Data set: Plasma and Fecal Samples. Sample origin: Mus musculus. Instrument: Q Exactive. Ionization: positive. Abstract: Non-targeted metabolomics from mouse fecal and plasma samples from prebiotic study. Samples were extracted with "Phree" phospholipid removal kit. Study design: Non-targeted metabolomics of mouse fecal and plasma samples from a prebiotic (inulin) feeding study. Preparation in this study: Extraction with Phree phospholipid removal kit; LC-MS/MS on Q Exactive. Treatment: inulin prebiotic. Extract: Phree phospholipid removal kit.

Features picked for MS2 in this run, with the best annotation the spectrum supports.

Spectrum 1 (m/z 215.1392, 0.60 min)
84.0814:3 98.0605:2 100.0761:5[C5H10NO+] 116.0709:84[C5H10NO2+] 127.0869:2 128.0708:3 137.0597:2 144.1022:2 151.0754:7[C9H11O2+] 155.0696:2 156.0655:3 169.0433:2 173.0923:3 179.0692:2 198.0763:22 198.1126:100[C10H16NO3+] 215.1392:31[C10H19N2O3+ precursor]
Call: Likely formula C10H18N2O3 ([M+H]+, ion C10H19N2O3+). (p = 0.95)

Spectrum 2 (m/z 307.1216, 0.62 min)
122.0715:46[C6H8N3+] 144.0479:39[C6H10NOS+] 156.0767:3 164.0820:100[C8H10N3O+] 175.0228:6 307.1247:8[C14H19N4O2S+ precursor]
Call: Likely formula C14H19N4O2S ([M]+, ion C14H19N4O2S+). (p = 0.98).
Structure candidates for C14H19N4O2S [M]+, most likely first: CC(=O)Nc1nc(C)ncc1C[n+]1csc(CCO)c1C (in silico): 20% | CC(=O)OCCc1sc[n+](Cc2cnc(C)nc2N)c1C: 9% | CC(=O)Nc1ccc(C[n+]2csc(CCO)c2C)c(N)n1: 3% | none of these: 68%

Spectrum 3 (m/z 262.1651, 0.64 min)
84.0814:2 85.0290:67[C4H5O2+] 88.1127:20[C5H14N+] 97.0653:3 112.0761:6[C6H10NO+] 114.0666:100 115.0758:3 144.0091:3 144.1021:4 145.0496:17[C6H9O4+] 175.1079:2 181.0496:2 185.0809:11[C9H13O4+] 196.0718:2 203.0918:3 244.1553:3 262.1651:74[C12H24NO5+ precursor]
Call: acylcarnitine; CAR 5:0;O; C12H23NO5; [M+H]+.

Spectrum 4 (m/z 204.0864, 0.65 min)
84.0450:15[C4H6NO+] 86.0606:3 98.0606:30[C5H8NO+] 102.0554:8[C4H8NO2+] 116.0710:12[C5H10NO2+] 126.0552:6[C6H8NO2+] 130.0501:34[C5H8NO3+] 138.0550:2 140.0707:11[C7H10NO2+] 144.0656:100[C6H10NO3+] 148.0605:11[C5H10NO4+] 158.0814:7[C7H12NO3+] 158.1177:11 162.0762:7[C6H12NO4+] 168.0653:4[C8H10NO3+] 186.0582:2 186.0763:4[C8H12NO4+] 204.0863:4[C8H14NO5+ precursor]
Call: Likely formula C8H13NO5 ([M+H]+, ion C8H14NO5+). (p = 0.97)

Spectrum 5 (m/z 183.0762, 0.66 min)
82.0657:2 83.0498:2 84.0814:6[C5H10N+] 95.0497:2 100.0762:3 107.0607:3 108.0685:3 109.0764:8[C6H9N2+] 110.0604:8[C6H8NO+] 113.9640:20 121.0763:6[C7H9N2+] 123.0447:3 124.0759:4[C7H10NO+] 131.9744:7 137.0710:100[C7H9N2O+] 139.0866:13[C7H11N2O+] 140.1070:3 141.9587:4 155.0815:17[C7H11N2O2+] 159.9692:5 165.0655:11[C8H9N2O2+] 165.1030:3 183.0764:80[C8H11N2O3+ precursor]
Call: Ion formula C8H11N2O3+; adduct and structure open. (p = 0.99)

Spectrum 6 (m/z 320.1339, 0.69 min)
81.0341:2 85.0290:13[C4H5O2+] 97.0289:3 109.0288:59[C6H5O2+] 127.0392:4[C6H7O3+] 141.0546:100[C7H9O3+] 145.0496:5[C6H9O4+] 177.0545:2 188.0543:7 207.0653:3
Call: Ion formula C13H22NO8+; adduct and structure open. (p = 1.00)

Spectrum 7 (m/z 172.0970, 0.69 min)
76.0400:30[C2H6NO2+] 81.0705:3 83.0499:3 84.0450:4[C4H6NO+] 84.0814:34[C5H10N+] 85.0655:4[C5H9O+] 86.0607:5[C4H8NO+] 95.0497:10[C6H7O+] 97.0653:5[C6H9O+] 98.0605:5[C5H8NO+] 98.0686:3 108.0814:5[C7H10N+] 109.0652:6[C7H9O+] 110.0605:5[C6H8NO+] 111.0444:4[C6H7O2+] 112.0397:2 112.0478:9 112.0760:14[C6H10NO+] 112.0872:25 113.0600:29[C6H9O2+] 116.0706:3 126.0550:8[C6H8NO2+] 126.0635:4 126.0916:53[C7H12NO+] 130.0504:2 130.0865:77[C6H12NO2+] 136.0757:6[C8H10NO+] 137.0600:11[C8H9O2+] 139.0387:3 140.0425:17 144.1020:6[C7H14NO2+] 154.0491:3 154.0862:35[C8H12NO2+] 154.1223:5 155.1179:5 172.0968:100[C8H14NO3+ precursor]
Call: Ion formula C8H14NO3+; adduct and structure open. (p = 1.00)

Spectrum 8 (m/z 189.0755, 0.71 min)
79.0549:4[C6H7+] 83.0498:3 84.0450:2 84.0814:4 86.0970:9 87.0447:100[C4H7O2+] 97.0653:6[C6H9O+] 107.0496:6[C7H7O+] 111.0444:8[C6H7O2+] 115.0393:75[C5H7O3+] 125.0599:13[C7H9O2+] 128.0708:3 129.0549:4 129.1023:2 130.0865:2 133.0496:5[C5H9O4+] 135.0442:2 139.0027:6 143.0705:7[C7H11O3+] 153.0547:4[C8H9O3+] 157.0132:3 161.0599:4 171.0647:4[C8H11O4+] 171.0768:4 189.0756:33[C8H13O5+ precursor]
Call: Ion formula C8H13O5+; adduct and structure open. (p = 0.99)

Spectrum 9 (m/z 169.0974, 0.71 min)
79.0549:1 81.0341:1 81.0705:2[C6H9+] 85.0290:2[C4H5O2+] 95.0496:2 95.0609:2[C5H7N2+] 95.0860:2 98.0605:5[C5H8NO+] 100.0762:1 105.0702:1 107.0607:3[C6H7N2+] 109.0288:2[C6H5O2+] 109.0652:8[C7H9O+] 109.0760:1 121.0764:5[C7H9N2+] 121.0845:1 123.0445:3[C7H7O2+] 123.0555:16[C6H7N2O+] 123.0807:4 125.0711:2[C6H9N2O+] 126.0553:2 127.0588:2 128.0196:1 133.0762:28[C8H9N2+] 137.0345:1 139.0866:3[C7H11N2O+] 141.0657:34[C6H9N2O2+] 141.1022:3[C7H13N2O+] 151.0388:2 151.0501:2 151.0866:47[C8H11N2O+] 151.1207:1 152.0694:1 169.0971:100[C8H13N2O2+ precursor]
Call: Ion formula C8H13N2O2+; adduct and structure open. (p = 1.00)

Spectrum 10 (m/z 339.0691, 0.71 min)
84.0813:2 95.0497:10[C6H7O+] 96.0530:8 123.0444:7[C7H7O2+] 124.0478:7 141.0547:13[C7H9O3+] 142.0582:12 159.0656:3 163.0367:38[C7H8NaO3+] 181.0108:27[C6H6NaO5+] 199.0215:100[C6H8NaO6+] 339.0682:56[C13H16NaO9+ precursor]
Call: Likely formula C13H16O9 ([M+Na]+, ion C13H16NaO9+). Class: Organooxygen compounds. (p = 0.95)

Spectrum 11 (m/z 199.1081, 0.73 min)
84.0813:2 109.0764:4[C6H9N2+] 112.0760:18[C6H10NO+] 121.0763:33[C7H9N2+] 125.0712:21[C6H9N2O+] 128.1072:2 133.0762:8[C8H9N2+] 135.0918:27[C8H11N2+] 137.0710:7[C7H9N2O+] 139.0737:3 139.0867:4[C7H11N2O+] 140.0706:10[C7H10NO2+] 145.0760:5[C9H9N2+] 151.0867:8[C8H11N2O+] 151.1230:2 153.1023:40[C8H13N2O+] 157.0972:5[C7H13N2O2+] 163.0866:78[C9H11N2O+] 171.1127:2 181.0972:79[C9H13N2O2+] 181.1329:18 199.1080:100[C9H15N2O3+ precursor]
Call: Likely formula C9H14N2O3 ([M+H]+, ion C9H15N2O3+). (p = 0.96).
Structure candidates for C9H14N2O3 [M+H]+, most likely first: 2-Methyl-3-(2',3',4'-trihydroxybutyl)pyrazine, Cc1nccnc1CC(O)C(O)CO: 26% | 4-(6-methylpyrazin-2-yl)butane-1,2,3-triol, Cc1cncc(CC(O)C(O)CO)n1: 22% | none of these: 52%

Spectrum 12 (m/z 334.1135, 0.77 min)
85.0291:8[C4H5O2+] 97.0289:2 109.0288:55[C6H5O2+] 113.0237:5[C5H5O3+] 131.0340:4 137.0599:10[C8H9O2+] 141.0184:14[C6H5O4+] 141.0547:100[C7H9O3+] 159.0289:5[C6H7O5+] 165.0548:10[C9H9O3+] 194.0661:2 206.0575:8 245.0446:3 281.0658:4
Call: Ion formula C13H20NO9+; adduct and structure open. Class: Organooxygen compounds. (p = 1.00)

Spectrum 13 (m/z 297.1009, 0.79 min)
81.0453:5[C4H5N2+] 81.0706:3 84.0814:11[C5H10N+] 89.0604:4 119.0165:3 122.0716:100[C6H8N3+] 123.0795:3 126.0552:6[C6H8NO2+] 126.0920:2 130.0866:6[C6H12NO2+] 136.0759:6[C8H10NO+] 151.0756:2 163.0977:2 165.0551:3 165.1019:3 182.0813:4 188.1185:3 192.1018:4[C11H14NO2+] 203.0487:2 205.1460:3 233.0894:4 251.1017:5 255.1333:2 269.1069:8[C11H17N4O2S+] 279.0878:2 297.1008:85[C12H17N4O3S+ precursor]
Call: Ion formula C12H17N4O3S+; adduct and structure open. Class: Diazines. (p = 0.98)

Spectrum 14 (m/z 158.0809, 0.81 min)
84.0450:2 98.0606:100[C5H8NO+] 98.0969:8 111.9687:4 112.0219:7 112.0761:49[C6H10NO+] 112.1124:18 113.0297:9 116.0709:15[C5H10NO2+] 140.0707:68[C7H10NO2+] 140.1434:5 158.0812:31[C7H12NO3+ precursor]
Call: Likely formula C7H11NO3 ([M+H]+, ion C7H12NO3+). (p = 0.72)

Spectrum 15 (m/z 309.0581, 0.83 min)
81.0344:2 84.0814:6 85.0293:4 128.0707:5 130.0870:4 162.0225:5 162.0914:7 176.0426:7 177.0659:64 180.1029:3 181.0108:29[C6H6NaO5+] 199.0215:100[C6H8NaO6+] 225.1247:5 229.0463:3 238.0875:2 245.0337:2 249.0870:13 263.0446:2 309.0599:22[C12H14NaO8+ precursor]
Call: Likely formula C12H14O8 ([M+Na]+, ion C12H14NaO8+). (p = 0.99).
Structure candidates for C12H14O8 [M+Na]+, most likely first: O=C(O)C1OC(Oc2cccc(O)c2)C(O)C(O)C1O: 18% | Quinol glucuronide, O=C(O)C1OC(Oc2ccc(O)cc2)C(O)C(O)C1O: 15% | Diphenol glucuronide, O=C(O)C1OC(Oc2ccccc2O)C(O)C(O)C1O: 13% | none of these: 54%

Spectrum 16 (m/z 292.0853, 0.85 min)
76.0223:13[C2H6NS+] 79.0549:16[C6H7+] 81.0705:5[C6H9+] 88.0400:13[C3H6NO2+] 95.0497:7[C6H7O+] 97.0653:6[C6H9O+] 105.0008:7[C3H5O2S+] 107.0496:86[C7H7O+] 109.0289:6[C6H5O2+] 111.0447:6[C6H7O2+] 114.0666:12 116.0711:8[C5H10NO2+] 120.0117:58[C3H6NO2S+] 122.0274:88[C3H8NO2S+] 125.0600:19[C7H9O2+] 130.0500:7[C5H8NO3+] 135.0443:99[C8H7O2+] 136.0757:8[C8H10NO+] 137.0602:12[C8H9O2+] 147.0443:15[C9H7O2+] 153.0548:53[C8H9O3+] 168.0477:8[C8H10NOS+] 171.0654:100[C8H11O4+] 179.0706:8[C10H11O3+] 204.1023:18 210.0586:12[C10H12NO2S+] 214.0538:9[C9H12NO3S+] 228.0690:50[C10H14NO3S+] 232.0635:8[C9H14NO4S+] 246.0794:15[C10H16NO4S+] 256.0639:15[C11H14NO4S+] 274.0746:16[C11H16NO5S+] 275.0582:10[C11H15O6S+] 275.1028:5 275.1759:7 292.0847:70[C11H18NO6S+ precursor]
Call: Likely formula C11H17NO6S ([M+H]+, ion C11H18NO6S+). (p = 0.94).
Structure candidates for C11H17NO6S [M+H]+, most likely first: Hawkinsin, NC(CSC1CC(O)C=CC1(O)CC(=O)O)C(=O)O: 44% | NC(CSC(C=CCCC(=O)O)CC(=O)O)C(=O)O (in silico): 7% | none of these: 49%

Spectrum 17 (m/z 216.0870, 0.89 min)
76.0400:32[C2H6NO2+] 79.0548:7[C6H7+] 81.0705:4 84.0816:2 86.0607:4 86.0970:4[C5H12N+] 95.0497:17[C6H7O+] 95.0860:4 97.0652:3 98.0607:3 107.0499:3 110.0607:5[C6H8NO+] 113.0601:54[C6H9O2+] 116.0710:12[C5H10NO2+] 117.0744:9 123.0443:44[C7H7O2+] 123.0806:3 124.0762:8[C7H10NO+] 128.0709:5[C6H10NO2+] 140.0705:6[C7H10NO2+] 141.0548:15[C7H9O3+] 142.0865:7[C7H12NO2+] 152.0704:18[C8H10NO2+] 156.0649:5 157.0861:14[C8H13O3+] 159.0653:19[C7H11O4+] 170.0813:100[C8H12NO3+] 170.1167:3 180.0654:7[C9H10NO3+] 180.1021:2 188.0923:4 198.0764:34[C9H12NO4+] 198.1112:5 198.1490:3 199.0797:14 216.0859:23[C9H14NO5+ precursor]
Call: Likely formula C9H13NO5 ([M+H]+, ion C9H14NO5+). (p = 0.87)

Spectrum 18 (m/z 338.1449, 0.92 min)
79.0549:4[C6H7+] 81.0341:3 85.0289:6[C4H5O2+] 95.0497:74[C6H7O+] 105.0345:6[C7H5O+] 113.0601:2 123.0444:58[C7H7O2+] 127.0389:2 141.0547:100[C7H9O3+] 159.0654:25[C7H11O4+] 180.0632:4
Call: Likely formula C13H20O9 ([M+NH4]+, ion C13H24NO9+). (p = 0.99)
